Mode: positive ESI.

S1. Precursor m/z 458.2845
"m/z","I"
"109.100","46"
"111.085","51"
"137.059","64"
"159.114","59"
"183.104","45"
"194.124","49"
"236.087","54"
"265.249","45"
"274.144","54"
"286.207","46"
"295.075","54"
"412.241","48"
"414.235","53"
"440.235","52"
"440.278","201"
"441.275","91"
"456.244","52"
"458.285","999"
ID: C25H41NNaO5+; most likely C25H41NO5 as [M+Na]+. No structure assigned. This ion alone may not settle the call. Estimated probability 0.93. Eluted at 452 s.
Peak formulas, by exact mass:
  458.285 precursor
  440.278 C25H39NNaO4+
  274.144 C16H20NO3+
  265.249 C16H34NaO+
  236.087 C10H15NNaO4+
  137.059 C8H9O2+

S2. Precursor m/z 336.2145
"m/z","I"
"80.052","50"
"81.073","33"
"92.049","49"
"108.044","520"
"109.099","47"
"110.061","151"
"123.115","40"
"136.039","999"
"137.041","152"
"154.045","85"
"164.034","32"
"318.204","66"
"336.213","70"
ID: The ion is C19H30NO4+. Class: Benzene and substituted derivatives. Estimated probability 1.00. Eluted at 438 s.
Peak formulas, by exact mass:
  336.213 precursor
  318.204 C19H28NO3+
  136.039 C7H6NO2+
  123.115 C9H15+
  110.061 C6H8NO+
  109.099 C8H13+
  108.044 C6H6NO+
  92.049 C6H6N+

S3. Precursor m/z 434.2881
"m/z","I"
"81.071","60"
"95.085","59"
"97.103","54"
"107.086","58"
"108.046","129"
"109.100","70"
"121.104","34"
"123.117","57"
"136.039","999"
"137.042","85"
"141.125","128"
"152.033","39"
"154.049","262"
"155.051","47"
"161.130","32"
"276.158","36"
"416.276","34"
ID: C25H40NO5+; most likely C25H39NO5 as [M+H]+. No structure assigned. Class: Benzene and substituted derivatives. Estimated probability 0.96. Eluted at 464 s.
Peak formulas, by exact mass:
  154.049 C7H8NO3+
  136.039 C7H6NO2+
  123.117 C9H15+
  109.100 C8H13+
  107.086 C8H11+
  95.085 C7H11+
  81.071 C6H9+

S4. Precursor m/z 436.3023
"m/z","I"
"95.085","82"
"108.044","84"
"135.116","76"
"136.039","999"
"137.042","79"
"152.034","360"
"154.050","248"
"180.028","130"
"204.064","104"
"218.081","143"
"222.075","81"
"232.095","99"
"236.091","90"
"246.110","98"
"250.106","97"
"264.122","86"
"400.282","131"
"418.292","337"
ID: The ion is C25H42NO5+. Class: Benzene and substituted derivatives. Estimated probability 1.00. Eluted at 450 s.
Peak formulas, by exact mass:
  418.292 C25H40NO4+
  400.282 C25H38NO3+
  264.122 C14H18NO4+
  250.106 C13H16NO4+
  236.091 C12H14NO4+
  232.095 C13H14NO3+
  222.075 C11H12NO4+
  218.081 C12H12NO3+
  204.064 C11H10NO3+
  180.028 C8H6NO4+
  154.050 C7H8NO3+
  152.034 C7H6NO3+
  136.039 C7H6NO2+
  135.116 C10H15+
  108.044 C6H6NO+
  95.085 C7H11+

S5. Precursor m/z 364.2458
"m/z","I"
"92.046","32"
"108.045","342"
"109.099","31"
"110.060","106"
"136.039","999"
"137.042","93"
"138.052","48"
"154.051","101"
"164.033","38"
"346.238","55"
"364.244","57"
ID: The ion is C21H34NO4+. Estimated probability 1.00. Eluted at 480 s.
Peak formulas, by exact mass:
  364.244 precursor
  346.238 C21H32NO3+
  154.051 C7H8NO3+
  136.039 C7H6NO2+
  110.060 C6H8NO+
  108.045 C6H6NO+

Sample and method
The study covers: Homo sapiens, Bacteria
MS platform: Orbitrap Fusion
Preparation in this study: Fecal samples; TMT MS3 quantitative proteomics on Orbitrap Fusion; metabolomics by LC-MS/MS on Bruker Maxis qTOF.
Project: UC Severity Multiomics MSV000082094
